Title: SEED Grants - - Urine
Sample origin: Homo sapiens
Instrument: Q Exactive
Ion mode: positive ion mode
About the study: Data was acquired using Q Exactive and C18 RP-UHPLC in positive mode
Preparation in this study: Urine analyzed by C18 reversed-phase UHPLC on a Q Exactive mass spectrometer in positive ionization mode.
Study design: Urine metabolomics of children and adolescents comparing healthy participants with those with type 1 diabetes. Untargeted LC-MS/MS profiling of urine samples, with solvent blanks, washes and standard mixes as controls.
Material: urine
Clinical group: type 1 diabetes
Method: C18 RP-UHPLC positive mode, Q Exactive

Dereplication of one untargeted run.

Scan(Id=1, PrecursorMz=416.3008, PrecursorCharge="1+", RtSec=214, mz=[60.0811, 81.0699, 85.0284, 95.0854, 107.0854, 109.1010, 121.1010, 123.1166, 125.0960, 135.1168, 143.1065, 149.1323, 173.1320, 219.1382], int=[34, 22, 100, 20, 19, 19, 14, 17, 15, 17, 13, 22, 13, 15], annotation=["C3H10N+", "C6H9+", "C4H5O2+", "C7H11+", "C8H11+", "C8H13+", "C9H13+", "C9H15+", "C8H13O+", "C10H15+", "C8H15O2+", "C11H17+", "C13H17+", "C14H19O2+"])
Assignment: Level 3: CAR 15:1;O2 | C22H41NO6 | [M+H]+.

Scan(Id=2, PrecursorMz=330.2267, PrecursorCharge="1+", RtSec=214, mz=[60.0812, 67.0545, 85.0284, 109.1011, 110.1044, 127.1116, 144.1017, 145.0494, 271.1536, 330.2269], int=[14, 25, 17, 100, 4, 55, 4, 3, 7, 85], annotation=["C3H10N+", "C5H7+", "C4H5O2+", "C8H13+", "", "C8H15O+", "", "", "C14H23O5+ loss of C3H9N", "C17H32NO5+ (precursor)"])
Assignment: Likely formula C17H31NO5 ([M+H]+, ion C17H32NO5+).

Scan(Id=3, PrecursorMz=335.2208, PrecursorCharge="1+", RtSec=218, mz=[81.0699, 95.0854, 107.0854, 109.1011, 121.1010, 145.1010, 147.1165, 173.1324, 229.1948, 253.1946, 271.2050, 299.1995, 317.2105, 335.2209], int=[11, 27, 11, 16, 15, 14, 15, 12, 45, 35, 100, 51, 28, 61], annotation=["C6H9+", "C7H11+", "C8H11+", "C8H13+", "C9H13+", "C11H13+", "C11H15+", "C13H17+", "C17H25+", "C19H25+ loss of CH6O4", "C19H27O+ loss of CH2O2 + H2O", "C20H27O2+ loss of 2 H2O", "C20H29O3+ loss of H2O", "C20H31O4+ (precursor)"])
Assignment: Composition C20H31O4+; not identified further.

Scan(Id=4, PrecursorMz=546.2899, PrecursorCharge="1+", RtSec=219, mz=[95.0855, 109.1010, 145.1012, 147.1167, 193.1218, 229.1947, 243.2101, 253.1944, 271.2049, 289.2153, 299.1996, 317.2105, 335.2209, 336.2241], int=[6, 4, 4, 4, 4, 12, 5, 12, 39, 17, 26, 28, 100, 9], annotation=["C7H11+", "C8H13+", "C11H13+", "C11H15+", "C12H17O2+", "C17H25+", "C18H27+", "C19H25+", "C19H27O+", "C19H29O2+", "C20H27O2+", "C20H29O3+", "C20H31O4+", ""])
Assignment: Likely formula C26H40O11 ([M+NH4]+, ion C26H44NO11+).

Scan(Id=5, PrecursorMz=356.1159, PrecursorCharge="1+", RtSec=220, mz=[85.0284, 86.0964, 112.0754, 123.0438, 138.0913, 149.0600, 153.1150, 154.1226, 276.1587, 277.1614, 356.1163], int=[6, 15, 4, 12, 6, 3, 3, 3, 100, 7, 8], annotation=["C4H5O2+", "C5H12N+", "C6H10NO+", "C7H7O2+", "C8H12NO+", "", "", "", "C16H22NO3+ loss of SO3", "", "C16H22NO6S+ (precursor)"])
Assignment: Likely formula C16H21NO6S ([M+H]+, ion C16H22NO6S+). Class: Organic sulfuric acids and derivatives.
Possible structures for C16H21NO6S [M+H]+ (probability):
  0.09 O=C(C=CCCc1ccc(OS(=O)(=O)O)c(O)c1)N1CCCCC1 (in silico)
  0.06 O=C(C=CCCc1ccc(O)c(OS(=O)(=O)O)c1)N1CCCCC1 (in silico)
  0.85 not listed

Scan(Id=6, PrecursorMz=526.2487, PrecursorCharge="1+", RtSec=220, mz=[83.0856, 85.0284, 86.0964, 95.0128, 97.0283, 113.0231, 131.0338, 141.0181, 159.0287, 177.0393, 317.0495, 349.2369], int=[8, 29, 4, 3, 3, 4, 4, 100, 35, 7, 6, 6], annotation=["C6H11+", "C4H5O2+", "", "", "", "", "C5H7O4+", "C6H5O4+", "C6H7O5+", "C6H9O6+", "", "C21H33O4+"])
Assignment: Likely formula C22H36O13 ([M+NH4]+, ion C22H40NO13+).

Scan(Id=7, PrecursorMz=450.2330, PrecursorCharge="1+", RtSec=221, mz=[81.0699, 85.1011, 91.0541, 95.0854, 105.0698, 109.0646, 113.0959, 123.0802, 141.0180, 161.1323, 175.1479, 221.1536, 239.1639, 274.1432], int=[19, 49, 20, 33, 20, 22, 100, 19, 29, 48, 28, 38, 75, 63], annotation=["C6H9+", "C6H13+", "C7H7+", "C7H11+", "C8H9+", "C7H9O+", "C7H13O+", "C8H11O+", "C6H5O4+", "C12H17+", "C13H19+", "C14H21O2+", "C14H23O3+", ""])
Assignment: Likely formula C20H32O10 ([M+NH4]+, ion C20H36NO10+).

Scan(Id=8, PrecursorMz=512.2690, PrecursorCharge="1+", RtSec=222, mz=[69.0338, 81.0699, 83.0857, 85.0284, 91.0389, 97.0283, 109.0283, 127.0387, 139.1478, 141.0181, 145.0494, 159.0286, 163.0601, 321.0812], int=[7, 5, 12, 93, 6, 27, 7, 47, 5, 77, 100, 19, 22, 6], annotation=["C4H5O+", "C6H9+", "C6H11+", "C4H5O2+", "C3H7O3+", "C5H5O2+", "C6H5O2+", "C6H7O3+", "C10H19+", "C6H5O4+", "C6H9O4+", "C6H7O5+", "C6H11O5+", ""])
Assignment: Likely formula C22H38O12 ([M+NH4]+, ion C22H42NO12+).

Scan(Id=9, PrecursorMz=372.1470, PrecursorCharge="1+", RtSec=222, mz=[84.0444, 85.0284, 130.0497, 147.1168, 153.0545, 162.0218, 163.1116, 191.1063, 209.1171, 267.1038, 284.1306, 326.1418, 330.1362, 354.1365], int=[16, 57, 22, 15, 11, 57, 14, 20, 39, 17, 100, 34, 30, 17], annotation=["C4H6NO+", "C4H5O2+", "C5H8NO3+", "C11H15+", "C8H9O3+", "C5H8NO3S+", "C11H15O+", "C12H15O2+", "C12H17O3+", "C14H19O3S+", "C14H22NO3S+ loss of C3H4O3", "C16H24NO4S+ loss of CH2O2", "C15H24NO5S+ loss of C2H2O", "C17H24NO5S+ loss of H2O"])
Assignment: Likely formula C17H25NO6S ([M+H]+, ion C17H26NO6S+). Class: Carboxylic acids and derivatives.

Scan(Id=10, PrecursorMz=223.0963, PrecursorCharge="1+", RtSec=223, mz=[61.0399, 93.0698, 107.0854, 121.0646, 133.0646, 135.0804, 161.0595, 163.0025, 163.0752, 177.0907, 178.0982, 179.0699, 181.0857, 194.0922], int=[9, 10, 9, 82, 8, 12, 12, 11, 32, 17, 9, 17, 100, 11], annotation=["", "C7H9+", "C8H11+", "C8H9O+", "C9H9O+ loss of C3H6O3", "C9H11O+ loss of C3H4O3", "C10H9O2+ loss of C2H6O2", "", "C10H11O2+ loss of C2H4O2", "C11H13O2+ loss of CH2O2", "", "C10H11O3+ loss of C2H4O", "C10H13O3+ loss of C2H2O", ""])
Assignment: Composition C12H15O4+; not identified further.

Scan(Id=11, PrecursorMz=183.1377, PrecursorCharge="1+", RtSec=226, mz=[67.0545, 79.0543, 81.0700, 95.0490, 95.0854, 105.0698, 109.0647, 113.9636, 119.0854, 121.1010, 131.9741, 141.0250, 147.1168, 181.0511], int=[100, 39, 87, 59, 68, 43, 45, 83, 55, 47, 37, 40, 69, 96], annotation=["C5H7+", "C6H7+", "C6H9+", "C6H7O+ loss of C5H12O", "C7H11+ loss of C4H8O2", "C8H9+ loss of C3H10O2", "C7H9O+ loss of C4H10O", "", "C9H11+ loss of C2H8O2", "C9H13+ loss of C2H6O2", "", "", "C11H15+ loss of 2 H2O", ""])
Assignment: Composition C11H19O2+; not identified further.

Scan(Id=12, PrecursorMz=307.1620, PrecursorCharge="1+", RtSec=227, mz=[81.0700, 85.0284, 95.0855, 96.0888, 120.0807, 121.0840, 151.0478, 152.0318, 166.0861, 169.0583, 211.0966, 260.1646, 290.1353, 307.1620], int=[9, 22, 68, 10, 58, 7, 11, 12, 36, 15, 24, 9, 13, 100], annotation=["C6H9+", "C4H5O2+", "C7H11+", "", "C8H10N+", "", "C5H8N2NaO2+", "C5H7NNaO3+", "C9H12NO2+", "C5H10N2NaO3+", "C11H15O4+ loss of C3H9N2Na", "", "C14H21NNaO4+ loss of NH3", "C14H24N2NaO4+ (precursor)"])
Assignment: Likely formula C14H24N2O4 ([M+Na]+, ion C14H24N2NaO4+).

Scan(Id=13, PrecursorMz=241.1794, PrecursorCharge="1+", RtSec=229, mz=[67.0544, 81.0699, 85.0285, 95.0854, 107.0852, 109.1009, 121.0645, 135.1166, 145.1010, 181.0857, 195.0648, 205.1219, 205.1581, 223.1689], int=[47, 63, 42, 78, 47, 39, 50, 52, 40, 43, 50, 44, 39, 100], annotation=["C5H7+", "C6H9+", "C4H5O2+", "C7H11+", "C8H11+", "C8H13+", "C8H9O+", "C10H15+", "C11H13+ loss of C3H12O3", "", "", "", "C14H21O+ loss of 2 H2O", "C14H23O2+ loss of H2O"])
Assignment: Composition C14H25O3+; not identified further.

Scan(Id=14, PrecursorMz=376.0820, PrecursorCharge="1+", RtSec=230, mz=[85.0284, 86.0317, 232.1619, 296.1248, 297.1281], int=[12, 3, 4, 100, 8], annotation=["C4H5O2+", "", "", "C16H19NNaO3+ loss of SO3", ""])
Assignment: Likely formula C16H19NO6S ([M+Na]+, ion C16H19NNaO6S+). This ion alone may not settle the call.

Scan(Id=15, PrecursorMz=368.1158, PrecursorCharge="1+", RtSec=231, mz=[84.0808, 86.0965, 103.0388, 112.0755, 137.0596, 143.0485, 171.0437, 175.0751, 203.0700, 204.0735, 288.1586, 289.1621, 368.1158], int=[4, 4, 4, 6, 21, 3, 4, 5, 100, 7, 72, 8, 13], annotation=["", "", "", "C6H10NO+", "C8H9O2+", "", "", "C11H11O2+", "C12H11O3+", "", "C17H22NO3+ loss of SO3", "", "C17H22NO6S+ (precursor)"])
Assignment: Likely formula C17H21NO6S ([M+H]+, ion C17H22NO6S+).
Possible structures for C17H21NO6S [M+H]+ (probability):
  0.21 COc1cc(C=CC=CC(=O)N2CCCCC2)ccc1OS(=O)(=O)O (in silico)
  0.79 not listed

Scan(Id=16, PrecursorMz=492.2432, PrecursorCharge="1+", RtSec=233, mz=[61.0400, 69.0702, 81.0700, 83.0856, 85.0283, 97.1010, 139.1482, 145.1013, 191.1067, 257.1206, 298.2006, 299.2030, 316.1532, 474.2328], int=[10, 7, 15, 59, 17, 7, 23, 7, 9, 8, 100, 8, 12, 11], annotation=["", "C5H9+", "C6H9+", "C6H11+", "C4H5O2+", "C7H13+", "C10H19+", "C11H13+", "C12H15O2+", "", "C16H28NO4+", "", "", "C22H36NO10+ loss of H2O"])
Assignment: Best ion formula, uncertain: C22H38NO11+.

Scan(Id=17, PrecursorMz=430.3310, PrecursorCharge="1+", RtSec=233, mz=[81.0699, 93.0700, 95.0853, 105.0698, 107.0854, 119.0853, 121.1011, 131.0853, 133.1009, 145.1011, 159.1167, 201.1634, 412.2839, 430.3311], int=[5, 4, 5, 6, 6, 5, 5, 4, 4, 9, 8, 10, 5, 100], annotation=["C6H9+", "C7H9+", "C7H11+", "C8H9+", "C8H11+", "C9H11+", "C9H13+", "C10H11+", "C10H13+", "C11H13+", "C12H15+", "C15H21+", "", "C27H44NO3+ (precursor)"])
Assignment: Composition C27H44NO3+; not identified further.

Scan(Id=18, PrecursorMz=201.0542, PrecursorCharge="1+", RtSec=235, mz=[114.1275, 115.0541, 116.9745, 132.9693, 135.0074, 143.0490, 145.1011, 150.9799, 159.0440, 160.9641, 171.0439, 173.0595, 178.9750, 201.0543], int=[9, 59, 6, 17, 6, 49, 8, 10, 10, 4, 34, 11, 7, 100], annotation=["", "C9H7+ loss of C3H2O3", "", "", "", "C10H7O+ loss of C2H2O2", "", "", "C10H7O2+ loss of C2H2O", "", "C11H7O2+ loss of CH2O", "C11H9O2+ loss of CO", "", "C12H9O3+ (precursor)"])
Assignment: Composition C12H9O3+; not identified further.
Possible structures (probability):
  0.30 Piperic Acid, O=C(O)C=CC=Cc1ccc2c(c1)OCO2 as [M+H-H2O]+
  0.06 4-(1,3-benzodioxol-5-ylmethylidene)cyclobut-2-en-1-one, O=C1C=CC1=Cc1ccc2c(c1)OCO2 as [M+H]+
  0.64 not listed

Scan(Id=19, PrecursorMz=448.3050, PrecursorCharge="1+", RtSec=235, mz=[76.0394, 81.0699, 95.0855, 107.0856, 109.1010, 135.1167, 145.1008, 158.0810, 236.1645, 319.2419, 337.2523, 346.0598, 364.0695, 412.2846], int=[42, 35, 37, 24, 32, 26, 26, 34, 33, 36, 60, 51, 44, 100], annotation=["C2H6NO2+", "C6H9+", "C7H11+", "C8H11+", "C8H13+", "C10H15+", "C11H13+", "C7H12NO3+", "C14H22NO2+", "C24H31+", "C24H33O+", "", "", "C26H38NO3+ loss of 2 H2O"])
Assignment: glycocholic acid, CC(CCC(=O)NCC(=O)O)C1CCC2C3C(O)CC4CC(O)CCC4(C)C3CC(O)C12C or a close isomer (C26H43NO6, [M+H-H2O]+). Class: Steroids and steroid derivatives.
Possible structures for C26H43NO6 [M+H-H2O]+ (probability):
  0.46 glycocholic acid, CC(CCC(=O)NCC(=O)O)C1CCC2C3C(O)CC4CC(O)CCC4(C)C3CC(O)C12C
  0.09 CC(CCC(=O)NCC(=O)O)C1CCC2C3(O)CCC4CC(O)CCC4(C)C3CC(O)C12C
  0.04 glycohyocholic acid, CC(CCC(=O)NCC(=O)O)C1CCC2C3C(O)C(O)C4CC(O)CCC4(C)C3CCC12C
  0.41 not listed

Scan(Id=20, PrecursorMz=413.2163, PrecursorCharge="1+", RtSec=237, mz=[81.0700, 93.0698, 95.0854, 105.0698, 107.0854, 119.0854, 121.1010, 135.1166, 145.1011, 159.1168, 161.1324, 201.1636, 219.1743, 237.1464], int=[16, 14, 23, 23, 21, 16, 17, 16, 40, 37, 20, 100, 38, 14], annotation=["C6H9+", "C7H9+", "C7H11+", "C8H9+", "C8H11+", "C9H11+", "C9H13+", "C10H15+", "C11H13+", "C12H15+", "C12H17+", "C15H21+", "C15H23O+", ""])
Assignment: Likely formula C21H32O8 ([M+H]+, ion C21H33O8+).

Scan(Id=21, PrecursorMz=395.2061, PrecursorCharge="1+", RtSec=237, mz=[81.0700, 93.0698, 95.0854, 105.0698, 107.0854, 119.0854, 121.1011, 131.0855, 145.1011, 159.1168, 161.1324, 173.1323, 201.1636, 219.1743], int=[11, 11, 16, 22, 16, 14, 12, 13, 34, 27, 12, 10, 100, 35], annotation=["C6H9+", "C7H9+", "C7H11+", "C8H9+", "C8H11+", "C9H11+", "C9H13+", "C10H11+", "C11H13+", "C12H15+", "C12H17+", "C13H17+", "C15H21+", "C15H23O+"])
Assignment: Best ion formula, uncertain: C21H31O7+.

Scan(Id=22, PrecursorMz=286.1641, PrecursorCharge="1+", RtSec=238, mz=[85.0284, 121.0645, 130.0498, 131.0853, 145.1012, 169.1010, 173.0961, 187.1115, 189.1273, 191.1065, 205.1225, 215.1067, 233.1171, 251.1274], int=[40, 21, 19, 21, 30, 36, 40, 66, 26, 67, 27, 77, 100, 46], annotation=["C4H5O2+", "C8H9O+", "", "C10H11+", "C11H13+", "C13H13+", "C12H13O+", "C13H15O+ loss of CH9NO4", "C13H17O+ loss of CH7NO4", "C12H15O2+ loss of C2H9NO3", "C13H17O2+ loss of CH7NO3", "C14H15O2+ loss of H9NO3", "C14H17O3+ loss of 2 H2O + NH3", "C14H19O4+ loss of H2O + NH3"])
Assignment: Composition C14H24NO5+; not identified further.

Scan(Id=23, PrecursorMz=269.1376, PrecursorCharge="1+", RtSec=239, mz=[81.0699, 85.0284, 121.0646, 121.1011, 131.0852, 145.1010, 169.1011, 173.0963, 187.1117, 191.1067, 205.1225, 215.1072, 233.1167, 251.1277], int=[40, 29, 43, 30, 39, 47, 50, 41, 75, 49, 100, 78, 81, 41], annotation=["C6H9+", "C4H5O2+", "C8H9O+", "C9H13+", "C10H11+", "C11H13+", "C13H13+", "C12H13O+ loss of C2H8O4", "C13H15O+ loss of CH6O4", "C12H15O2+ loss of C2H6O3", "C13H17O2+ loss of CH2O2 + H2O", "C14H15O2+ loss of 3 H2O", "C14H17O3+ loss of 2 H2O", "C14H19O4+ loss of H2O"])
Assignment: Likely formula C14H20O5 ([M+H]+, ion C14H21O5+).

Scan(Id=24, PrecursorMz=527.2842, PrecursorCharge="1+", RtSec=241, mz=[81.0699, 95.0855, 135.1167, 141.0180, 149.1324, 159.1169, 251.1619, 255.2102, 279.2101, 297.2204, 315.2311, 333.2418, 334.2453, 351.2526], int=[5, 6, 8, 30, 14, 5, 6, 8, 8, 16, 21, 100, 10, 18], annotation=["C6H9+", "C7H11+", "C10H15+", "C6H5O4+", "C11H17+", "C12H15+", "", "C19H27+", "C21H27+", "C21H29O+", "C21H31O2+", "C21H33O3+", "", "C21H35O4+"])
Assignment: Likely formula C27H42O10 ([M+H]+, ion C27H43O10+). Class: Steroids and steroid derivatives.
Possible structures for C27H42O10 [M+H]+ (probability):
  0.08 CC12CC(=O)C3C(CCC4CC(OC5OC(C(=O)O)C(O)C(O)C5O)CCC43C)C1CCC2C(O)CO
  0.04 CC12CCC(O)CC1CCC1C2CCC2(C)C1CCC2(O)C(=O)COC1OC(C(=O)O)C(O)C(O)C1O
  0.88 not listed

Scan(Id=25, PrecursorMz=320.2248, PrecursorCharge="1+", RtSec=241, mz=[67.0545, 69.0701, 81.0699, 83.0856, 95.0853, 97.1011, 107.0856, 109.1011, 121.1015, 123.1167, 133.1009, 189.1637, 207.1743, 285.1875], int=[22, 27, 55, 21, 46, 28, 31, 52, 23, 27, 26, 40, 46, 100], annotation=["C5H7+", "C5H9+", "C6H9+", "C6H11+", "C7H11+", "C7H13+", "C8H11+", "C8H13+", "C9H13+", "C9H15+", "C10H13+", "C14H21+", "C14H23O+", "C16H29O2S+ loss of H2O + NH3"])
Assignment: Likely formula C16H30O3S ([M+NH4]+, ion C16H34NO3S+).

Scan(Id=26, PrecursorMz=432.2200, PrecursorCharge="1+", RtSec=243, mz=[76.0396, 81.0700, 95.0854, 105.0698, 109.1011, 119.0854, 121.1008, 159.1164, 161.1321, 185.1321, 203.1797, 221.1537, 237.1841, 239.1637], int=[21, 24, 37, 19, 47, 24, 26, 19, 36, 20, 32, 26, 31, 100], annotation=["", "C6H9+", "C7H11+", "C8H9+", "C8H13+", "C9H11+", "C9H13+", "C12H15+", "C12H17+", "C14H17+", "C15H23+", "C14H21O2+", "C15H25O2+", "C14H23O3+"])
Assignment: Composition C20H34NO9+; not identified further.

Scan(Id=27, PrecursorMz=439.1934, PrecursorCharge="1+", RtSec=244, mz=[61.0401, 83.0856, 93.0699, 95.0856, 149.0960, 163.1481, 181.0108, 199.0213, 199.1692, 217.0318, 245.1512, 263.1613, 264.1574, 439.1931], int=[11, 15, 9, 9, 35, 13, 11, 52, 11, 62, 55, 100, 31, 15], annotation=["", "C6H11+", "C7H9+", "C7H11+", "C10H13O+", "C12H19+", "C6H6NaO5+", "C6H8NaO6+", "C12H23O2+", "C6H10NaO7+", "C14H22NaO2+", "C14H24NaO3+", "", "C20H32NaO9+ (precursor)"])
Assignment: Likely formula C20H32O9 ([M+Na]+, ion C20H32NaO9+).

Scan(Id=28, PrecursorMz=408.3101, PrecursorCharge="1+", RtSec=244, mz=[81.0700, 95.0855, 100.0757, 137.1326, 159.1167, 161.1321, 169.1587, 179.1431, 197.1533, 295.2411, 319.2407, 337.2518, 354.2792, 390.3015], int=[27, 25, 97, 44, 25, 47, 25, 75, 59, 27, 46, 100, 44, 26], annotation=["C6H9+", "C7H11+", "C5H10NO+", "C10H17+", "C12H15+", "C12H17+", "C11H21O+", "C12H19O+", "C12H21O2+", "C22H31+", "C24H31+ loss of H11NO4", "C24H33O+ loss of H9NO3", "C24H36NO+ loss of 3 H2O", ""])
Assignment: Composition C24H42NO4+; not identified further.

Scan(Id=29, PrecursorMz=231.1411, PrecursorCharge="1+", RtSec=245, mz=[61.0110, 69.0701, 79.0543, 81.0699, 83.0855, 93.0698, 95.0854, 97.0647, 107.0854, 109.1011, 111.0803, 111.1167, 135.1167, 153.1273], int=[48, 86, 12, 22, 21, 34, 30, 38, 40, 15, 12, 16, 100, 59], annotation=["C2H5S+", "C5H9+", "C6H7+", "C6H9+", "C6H11+", "C7H9+", "C7H11+", "C6H9O+", "C8H11+", "C8H13+", "C7H11O+", "C8H15+", "C10H15+ loss of C2H8O2S", "C10H17O+ loss of C2H6OS"])
Assignment: Composition C12H23O2S+; not identified further.

Scan(Id=30, PrecursorMz=406.2061, PrecursorCharge="1+", RtSec=246, mz=[81.0701, 93.0699, 95.0853, 125.0596, 133.9947, 135.1166, 153.1271, 177.1272, 195.1378, 213.1483, 245.1053, 304.1242, 322.1357, 346.1477], int=[21, 11, 17, 19, 11, 100, 72, 32, 69, 26, 23, 67, 36, 23], annotation=["C6H9+", "C7H9+", "C7H11+", "C7H9O2+", "", "C10H15+", "C10H17O+", "C12H17O+", "C12H19O2+", "C12H21O3+", "", "", "", ""])
Assignment: Likely formula C18H28O9 ([M+NH4]+, ion C18H32NO9+).

Scan(Id=31, PrecursorMz=480.2220, PrecursorCharge="1+", RtSec=247, mz=[84.0807, 86.0964, 112.0755, 123.0438, 168.1380, 182.1537, 194.1536, 201.0907, 219.1012, 304.1896, 305.1933], int=[4, 62, 11, 13, 4, 15, 7, 9, 3, 100, 8], annotation=["", "C5H12N+", "C6H10NO+", "C7H7O2+", "", "C11H20NO+", "C12H20NO+", "C13H13O2+", "", "C18H26NO3+", ""])
Assignment: Likely formula C24H33NO9 ([M+H]+, ion C24H34NO9+).

Scan(Id=32, PrecursorMz=381.2110, PrecursorCharge="1+", RtSec=248, mz=[57.0339, 57.0703, 71.0857, 72.0810, 75.0442, 85.0283, 89.1073, 93.0545, 95.0855, 107.0854, 141.0180, 161.1324, 280.0849, 363.2997], int=[36, 33, 54, 14, 40, 18, 8, 100, 7, 6, 11, 9, 10, 9], annotation=["C3H5O+", "C4H9+", "C5H11+", "", "C3H7O2+", "C4H5O2+", "", "C3H9O3+", "C7H11+", "C8H11+", "C6H5O4+", "C12H17+", "", ""])
Assignment: Likely formula C17H32O9 ([M+H]+, ion C17H33O9+).

Scan(Id=33, PrecursorMz=530.2939, PrecursorCharge="1+", RtSec=249, mz=[61.0403, 95.0856, 109.1015, 121.1009, 123.1171, 147.1171, 177.0915, 255.2101, 273.2209, 275.1642, 301.2153, 319.1535, 319.2258, 337.1662], int=[14, 12, 16, 19, 12, 15, 19, 38, 71, 14, 52, 22, 100, 13], annotation=["", "C7H11+", "C8H13+", "C9H13+", "C9H15+", "C11H15+", "C11H13O2+", "C19H27+", "C19H29O+", "C17H23O3+", "C20H29O2+", "", "C20H31O3+", ""])
Assignment: Likely formula C26H40O10 ([M+NH4]+, ion C26H44NO10+).
